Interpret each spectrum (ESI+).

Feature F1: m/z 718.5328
[71.0859,48][C5H11+]  [95.0863,83][C7H11+]  [107.0869,44]  [109.1002,126]  [133.0858,39]
[135.0039,89]  [151.1523,78]  [161.1329,39]  [165.1568,62]  [182.1640,56]
[183.0939,39]  [191.1458,39]  [209.0261,48]  [239.2325,124]  [240.2410,49]
[265.2528,102][C18H33O+]  [266.2511,65]  [282.2757,99]  [283.2774,47]  [289.2846,45]
[292.9751,42]  [307.2274,40][C19H31O3+]  [314.2776,44]  [339.2940,67]  [363.2269,39]
[391.0100,39]  [418.7731,42]  [519.0180,40]  [536.2491,40]  [555.3864,45]
[574.4965,80][C33H69NO4P+]  [577.5195,999][C37H69O4+]  [578.5243,338]  [579.5355,248][C37H71O4+]  [580.5435,88]
[662.0468,39]
Call: Fragments are those of a phosphatidylethanolamine. Mass fits PE 34:1, C39H76NO8P, as [M+H]+. Only the total of carbons and double bonds is known. Eluted at 8.5 min.

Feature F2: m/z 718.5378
[81.0710,49]  [85.1026,31]  [95.0853,72][C7H11+]  [97.1012,32]  [109.1003,61][C8H13+]
[123.1176,38]  [239.2385,68]  [265.2508,67]  [282.2801,50][C18H36NO+]  [313.2739,55][C19H37O3+]
[577.5187,999][C37H69O4+]  [578.5219,461]  [579.5288,135]
Call: Lipid: PE 34:1 (C39H76NO8P, [M+H]+). Eluted at 12.6 min.

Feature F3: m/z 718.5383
[71.0888,53]  [81.0678,45]  [85.1016,99][C6H13+]  [93.0714,51]  [97.1025,46]
[109.1012,60][C8H13+]  [123.1156,48]  [149.9356,32]  [239.2395,32]  [265.2589,71]
[282.2812,55]  [283.2844,59]  [313.2757,65]  [339.2935,66]  [340.2935,54]
[480.3093,36]  [575.5051,59][C37H67O4+]  [577.5198,999][C37H69O4+]  [578.5234,391]  [579.5264,103]
[580.5357,35]
Call: Level 3: PE 34:1 | C39H76NO8P | [M+H]+. Eluted at 12.8 min.

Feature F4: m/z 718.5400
[81.0714,71]  [93.0676,53]  [95.0861,96][C7H11+]  [109.1025,185]  [121.1030,82]
[135.1158,92]  [149.1335,113][C11H17+]  [150.9781,46][C3H4O5P+]  [162.9105,74]  [163.0391,76][C9H7O3+]
[182.1895,50][C12H24N+]  [191.1042,48]  [197.1871,48]  [206.9144,46]  [226.0550,53]
[239.2348,66]  [240.0634,69][C7H15NO6P+]  [242.9455,49]  [247.2490,46]  [265.2478,75]
[308.2926,103]  [313.2739,70][C19H37O3+]  [314.2788,59]  [412.2776,47]  [508.0507,46]
[519.2588,68]  [520.2734,50]  [569.4722,51]  [575.5149,60][C34H72O4P+]  [577.5174,999][C37H69O4+]
[578.5192,656]  [579.5303,293]  [580.5273,69][C36H70NO4+]  [581.5338,77]  [593.3068,50]
[679.2719,46]
Call: PE 34:1, C39H76NO8P, [M+H]+; phosphatidylethanolamine by its class-specific fragments. Eluted at 8.6 min.

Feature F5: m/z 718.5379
[71.0857,37]  [83.0866,35]  [85.1022,35]  [95.0866,91]  [97.1022,58]
[109.1027,74]  [121.1017,31]  [135.1164,36]  [239.2363,93][C16H31O+]  [265.2529,66][C18H33O+]
[282.2782,88][C18H36NO+]  [313.2715,38]  [339.2902,40][C21H39O3+]  [365.2829,33]  [575.5067,40][C37H67O4+]
[577.5197,999][C37H69O4+]  [578.5222,474]  [579.5250,127]
Call: phosphatidylethanolamine; PE 34:1; C39H76NO8P; [M+H]+. Eluted at 12.5 min.

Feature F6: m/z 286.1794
[97.0769,33]  [100.0747,34]  [107.0737,45]  [123.1180,55]  [125.0702,34]
[130.0628,32]  [133.0529,35]  [144.0835,51]  [146.0611,193]  [147.0737,210]
[148.0910,51]  [159.0771,73]  [161.0450,36]  [166.0602,48]  [171.1032,33]
[173.0794,35]  [174.0550,113][C10H8NO2+]  [175.0624,999][C10H9NO2+•]  [176.0638,52]  [177.7858,33]
[186.0553,856][C11H8NO2+]  [186.0971,35]  [187.0558,42]  [188.0703,473][C11H10NO2+]  [189.0794,92]
[200.0681,122]  [200.1118,50]  [201.0780,66]  [201.1084,37]  [202.0844,49]
[212.2409,33]  [214.0842,32]  [228.1122,36]  [229.0687,46]  [240.2318,69]
[286.1804,528][C18H24NO2+ (precursor)]
Call: Ion C18H24NO2+, likely [M+H]+ of C18H23NO2; structure open. Confidence 0.93. Eluted at 8.8 min.
Possible structures for C18H23NO2 [M+H]+ (probability): 0.30 1-hydroxy-2-(non-1-en-1-yl)quinolin-4-one, CCCCCCCC=Cc1cc(=O)c2ccccc2n1O; 0.12 CCCCCCCC=Cc1[nH]c2ccccc2c(=O)c1O (in silico); 0.58 not listed

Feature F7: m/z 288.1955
[69.0342,35][C4H5O+]  [70.0713,38]  [84.9353,40]  [86.1042,30]  [98.0566,31]
[109.0263,27]  [113.0423,29]  [128.9841,32]  [132.0523,40]  [146.0621,83]
[147.0425,35]  [147.0680,172][C9H9NO+•]  [162.1025,45]  [174.0572,59]  [175.0620,848][C10H9NO2+•]
[176.0672,136]  [184.8875,30]  [186.0548,443]  [187.0600,102]  [188.0701,239][C11H10NO2+]
[189.0803,92]  [200.0693,45]  [200.1073,34][C13H14NO+]  [201.0714,59]  [202.0862,117][C12H12NO2+]
[214.0888,27]  [230.1137,26]  [232.0473,30]  [284.2060,26]  [284.2948,41]
[286.1816,340]  [288.1954,999][C18H26NO2+ (precursor)]
Call: The ion is C18H26NO2+. Likely class: Quinolines and derivatives. Confidence 1.00. Eluted at 9.0 min.

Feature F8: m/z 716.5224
[81.0696,60][C6H9+]  [83.0862,71][C6H11+]  [97.1007,45][C7H13+]  [107.9669,31]  [109.1029,81]
[111.1178,86][C8H15+]  [121.1022,52]  [123.1170,58][C9H15+]  [135.1210,60]  [137.1336,80]
[149.1369,32]  [151.1500,38]  [163.1472,35]  [184.8887,31]  [237.2197,133]
[265.2561,120]  [280.2644,36]  [311.2635,33]  [549.4817,45]  [575.5026,999][C37H67O4+]
[576.5099,400][C33H71NO4P+]  [577.5150,285]  [578.5287,91]  [579.5332,143][C37H71O4+]  [580.5377,96]
Call: Lipid: PE 34:2 (C39H74NO8P, [M+H]+). Eluted at 9.4 min.

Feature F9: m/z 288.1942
[75.0636,33]  [111.0443,35]  [117.0611,39]  [129.0595,31]  [146.0577,118]
[147.0678,231][C9H9NO+•]  [158.0602,47][C10H8NO+]  [159.0667,35]  [160.9652,30]  [163.0952,37]
[174.0534,30]  [175.0214,34]  [175.0620,999][C10H9NO2+•]  [176.0664,115]  [186.0541,723]
[187.0586,83]  [188.0708,365][C11H10NO2+]  [189.0780,59]  [200.0718,82]  [202.0848,40]
[202.1120,33]  [284.3329,30]  [286.1818,201]  [288.1962,885][C18H26NO2+ (precursor)]
Call: The ion is C18H26NO2+. Confidence 1.00. Eluted at 9.3 min.

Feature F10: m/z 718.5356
[83.0866,64]  [95.0865,89][C7H11+]  [106.9518,34]  [109.0977,72]  [111.1198,63]
[123.1160,79][C9H15+]  [135.0057,62]  [141.1689,51]  [150.0115,53]  [151.1522,40]
[175.1525,51]  [179.1823,43]  [205.1541,34]  [238.9449,39]  [239.0859,35]
[239.2373,110][C16H31O+]  [265.2495,49]  [282.2782,62][C18H36NO+]  [307.0205,34]  [309.1371,48]
[311.0137,35]  [313.2742,90][C19H37O3+]  [339.2910,85][C21H39O3+]  [340.2934,56]  [472.9921,35]
[486.9225,36]  [519.2593,53]  [521.2716,41]  [560.9084,46]  [575.5111,44]
[577.5222,999][C37H69O4+]  [578.5195,345]  [579.5364,164][C37H71O4+]  [579.5966,40]  [665.2260,33]
[683.1218,45]
Call: phosphatidylethanolamine; PE 34:1; C39H76NO8P; [M+H]+. Eluted at 8.4 min.

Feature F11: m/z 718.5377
[69.0708,34]  [95.0865,107]  [97.0985,38]  [121.1034,41]  [123.1174,42][C9H15+]
[135.1143,63]  [149.1335,62][C11H17+]  [155.1911,59]  [231.1269,34]  [239.2383,92][C16H31O+]
[247.2435,34]  [258.9269,42]  [265.2551,57]  [266.9092,38]  [282.2802,132][C18H36NO+]
[310.2975,36]  [314.2830,56][C22H36N+]  [316.9667,38]  [339.2957,45]  [340.2918,40]
[344.0662,34]  [424.4129,40][C27H54NO2+]  [432.1183,34]  [499.8682,35]  [516.8321,35]
[540.7382,46]  [575.5089,41]  [575.9785,38]  [577.5203,999][C37H69O4+]  [577.7699,37]
[578.5219,484]  [578.6985,35]  [579.5266,107]  [580.5427,38]  [612.1833,35]
[706.5928,40]
Call: PE 34:1, C39H76NO8P, [M+H]+; phosphatidylethanolamine by its class-specific fragments. Eluted at 12.9 min.

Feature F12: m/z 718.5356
[71.0869,49]  [83.0861,44][C6H11+]  [95.0867,57]  [97.1024,34]  [109.1011,52][C8H13+]
[135.1146,30]  [137.1331,59][C10H17+]  [239.2357,58][C16H31O+]  [247.2391,51]  [265.2524,37]
[282.2767,43]  [308.2979,33]  [313.2727,54][C19H37O3+]  [577.5161,999][C37H69O4+]  [578.5213,405]
[579.5231,103]  [580.5350,44]
Call: Fragments are those of a phosphatidylethanolamine. Mass fits PE 34:1, C39H76NO8P, as [M+H]+. Eluted at 12.5 min.

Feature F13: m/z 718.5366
[83.0874,99]  [85.0643,47][C5H9O+]  [85.1020,51][C6H13+]  [95.0851,109][C7H11+]  [97.1015,156][C7H13+]
[97.9911,41]  [109.1007,191][C8H13+]  [111.1190,44]  [121.1026,60]  [121.9954,60]
[133.0876,49]  [144.9972,47]  [150.0124,41]  [153.1601,46]  [165.1686,48]
[213.1521,57]  [216.1228,50][C10H18NO4+]  [233.1299,44][C11H22O3P+]  [239.2373,86][C16H31O+]  [265.2523,159][C18H33O+]
[268.2251,43]  [282.2788,86][C18H36NO+]  [324.1747,51]  [327.1236,51]  [346.2251,42]
[349.1634,51]  [508.2485,47]  [519.2577,103]  [521.2665,65]  [551.4885,44]
[560.5205,45]  [577.5202,999][C37H69O4+]  [578.5237,446]  [579.5206,129]  [580.5338,105]
[586.8013,49]
Call: [M+H]+ of PE 34:1, C39H76NO8P (rule-based lipid annotation). Eluted at 8.4 min.

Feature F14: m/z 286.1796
[77.0403,72]  [98.0627,67]  [111.1168,50][C8H15+]  [112.9584,44]  [113.0590,42][C6H9O2+]
[117.0593,42]  [125.0891,46]  [132.9848,39]  [133.0493,43]  [133.0963,52]
[134.9992,42]  [135.0724,70]  [135.1145,39]  [146.0618,101]  [147.0686,280][C9H9NO+•]
[154.0655,48][C11H8N+]  [157.0876,41]  [162.0528,106]  [163.1315,65]  [170.1138,45]
[172.0761,43][C11H10NO+]  [173.0999,40]  [174.0551,53][C10H8NO2+]  [175.0623,999][C10H9NO2+•]  [176.0708,124][C10H10NO2+]
[186.0543,814][C11H8NO2+]  [187.0594,129]  [188.0694,253]  [189.0677,45]  [190.0825,44]
[191.0778,41]  [201.0814,53]  [202.0872,61][C12H12NO2+]  [239.1223,40]  [284.3339,141]
[286.1805,497][C18H24NO2+ (precursor)]
Call: Ion C18H24NO2+, likely [M+H]+ of C18H23NO2; structure open. Likely class: Quinolines and derivatives. Confidence 0.91. Eluted at 9.8 min.
Possible structures for C18H23NO2 [M+H]+ (probability): 0.21 1-hydroxy-2-(non-1-en-1-yl)quinolin-4-one, CCCCCCCC=Cc1cc(=O)c2ccccc2n1O; 0.79 not listed

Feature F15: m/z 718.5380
[82.0754,38]  [95.0862,39]  [97.1018,186][C7H13+]  [108.0879,39]  [109.1024,117]
[113.0607,34]  [123.1190,46]  [129.0914,36]  [135.0027,47]  [137.1319,51][C10H17+]
[142.9535,36]  [149.1321,49][C11H17+]  [150.9782,55][C3H4O5P+]  [167.9876,35]  [221.2240,41]
[239.2393,61]  [242.8402,34]  [263.1609,57]  [265.2532,89][C18H33O+]  [278.1714,34]
[282.2829,98]  [283.3019,36]  [308.3008,49]  [327.2213,33]  [339.2913,53]
[339.3204,34]  [364.1696,36]  [480.3081,44][C23H47NO7P+]  [519.2580,49]  [521.4095,41]
[573.5229,34]  [576.5130,55][C33H71NO4P+]  [577.5191,999][C37H69O4+]  [578.5267,263][C33H73NO4P+]  [579.5261,64]
[716.4549,33]
Call: phosphatidylethanolamine; PE 34:1; C39H76NO8P; [M+H]+. Eluted at 8.5 min.

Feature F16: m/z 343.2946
[80.9469,32]  [85.1026,54]  [95.0980,63]  [97.1022,74]  [98.9863,47]
[107.0836,40]  [123.1169,56][C9H15+]  [124.9396,34]  [126.0931,44]  [134.9280,38]
[135.0013,43]  [159.0195,49]  [169.0519,32]  [178.9780,37]  [183.1769,43]
[184.1801,54]  [192.8735,32]  [206.9754,30]  [218.0923,30]  [234.8618,36]
[240.2319,999][C15H30NO+]  [241.2348,168]  [242.1017,36]  [262.1902,34]  [296.2938,144]
[297.3052,43]  [340.3913,195]  [341.3533,32]  [341.4083,62]
Call: The ion is C19H39N2O3+. Confidence 0.99. Eluted at 12.6 min.

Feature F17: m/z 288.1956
[73.0287,30]  [83.0852,35]  [103.0542,59][C8H7+]  [109.1017,32]  [133.0511,31]
[146.0603,173][C9H8NO+]  [147.0694,118]  [148.0708,38]  [174.0559,104][C10H8NO2+]  [175.0629,999][C10H9NO2+•]
[176.0674,96]  [183.1727,31]  [184.0764,40]  [186.0547,760]  [187.0570,67]
[188.0699,350][C11H10NO2+]  [189.0750,64]  [215.0918,48]  [230.1153,33]  [286.1798,294]
[288.1942,758][C18H26NO2+ (precursor)]
Call: The ion is C18H26NO2+. Confidence 1.00. Eluted at 9.3 min.

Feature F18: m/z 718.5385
[71.0871,60]  [83.0851,108][C6H11+]  [95.0848,74][C7H11+]  [97.1014,118][C7H13+]  [106.9663,63]
[123.1161,69][C9H15+]  [139.1486,66][C10H19+]  [151.1464,66]  [155.1015,58]  [159.0296,115][C6H7O5+]
[167.0091,84]  [181.0107,57]  [229.1068,73][C11H17O5+]  [239.9901,57][C5H7NO8P+]  [256.1250,61]
[265.2555,93]  [282.0941,58]  [282.2793,113][C18H36NO+]  [287.9922,56]  [288.0965,60]
[312.1977,56][C20H26NO2+]  [333.0273,71]  [340.3009,63][C24H38N+]  [380.9885,66]  [383.1548,56]
[489.1278,62]  [519.2670,73]  [520.2664,72]  [522.3618,58]  [575.5026,186][C37H67O4+]
[577.5192,999][C37H69O4+]  [578.5259,583][C33H73NO4P+]  [579.5355,273][C37H71O4+]  [607.3941,58]  [665.3435,60]
[688.4154,58]
Call: Level 3: PE 34:1 | C39H76NO8P | [M+H]+. Eluted at 8.8 min.

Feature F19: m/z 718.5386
[57.0720,56]  [97.1016,48][C7H13+]  [104.9924,48]  [107.0834,66]  [113.1293,56]
[140.0690,51]  [148.0368,60]  [163.1528,91]  [190.9931,47]  [222.2317,52]
[238.8156,59]  [310.3060,50]  [333.1965,55]  [339.2908,79][C21H39O3+]  [371.1602,57][C18H28O6P+]
[377.1685,57]  [378.1998,56]  [409.1916,52]  [415.2489,60]  [459.8912,47]
[489.2146,57]  [493.0840,51]  [519.2644,65]  [551.5106,50]  [574.4832,48][C36H64NO4+]
[575.5065,52][C37H67O4+]  [576.5045,47]  [577.5200,999][C37H69O4+]  [578.4033,48]  [578.5232,514]
[579.5337,416][C37H71O4+]  [579.5921,55]  [580.5425,122]  [581.5378,80]  [582.3057,56]
[644.2780,53]
Call: PE 34:1, C39H76NO8P, [M+H]+; phosphatidylethanolamine by its class-specific fragments. Eluted at 8.9 min.

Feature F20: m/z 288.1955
[80.9498,44]  [84.0800,48][C5H10N+]  [90.0848,41]  [104.0509,37]  [114.0641,34]
[124.0826,39]  [137.0838,51]  [142.0667,44]  [147.0687,211][C9H9NO+•]  [153.0652,56]
[157.0861,34]  [161.0412,45]  [161.0634,39]  [162.0575,51]  [162.1219,44]
[168.0793,41]  [174.0546,218][C10H8NO2+]  [175.0636,999][C10H9NO2+•]  [176.0653,141]  [177.0761,72]
[184.8901,37]  [186.0544,720]  [186.0930,37]  [187.0589,100]  [188.0712,255][C11H10NO2+]
[191.1528,34]  [200.0685,72]  [201.0839,45]  [202.0861,116][C12H12NO2+]  [213.1090,42]
[214.0864,48]  [225.0928,35]  [230.1210,35]  [242.2418,45]  [286.1822,381]
[288.1954,729][C18H26NO2+ (precursor)]
Call: The ion is C18H26NO2+. Confidence 1.00. Eluted at 9.6 min.

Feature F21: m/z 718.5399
[67.0553,33]  [71.0513,51]  [71.0858,60][C5H11+]  [85.1007,65][C6H13+]  [95.0873,173]
[107.0878,35]  [109.1011,109][C8H13+]  [139.1468,35]  [231.0244,35]  [239.2333,44]
[265.2536,116][C18H33O+]  [282.2788,73][C18H36NO+]  [308.2959,65][C20H38NO+]  [313.2753,67][C19H37O3+]  [342.0604,35]
[356.1619,35]  [360.9435,52]  [365.1136,36]  [391.3496,37]  [401.9191,38]
[454.9787,37]  [490.9263,33]  [507.7630,37]  [518.6591,33]  [519.2735,36]
[553.5837,39]  [564.4266,37]  [575.5041,65][C37H67O4+]  [577.3936,43]  [577.5201,999][C37H69O4+]
[578.5247,488]  [579.5294,74]  [579.7504,56]  [580.5294,41]  [596.2444,40]
[664.1756,33]
Call: PE 34:1, C39H76NO8P, [M+H]+; phosphatidylethanolamine by its class-specific fragments. Eluted at 12.8 min.

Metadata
Sample origin: Pseudomonas aeruginosa
MS platform: maXis
Method: Bruker maXis LC-MS/MS
Strain: PA14
Data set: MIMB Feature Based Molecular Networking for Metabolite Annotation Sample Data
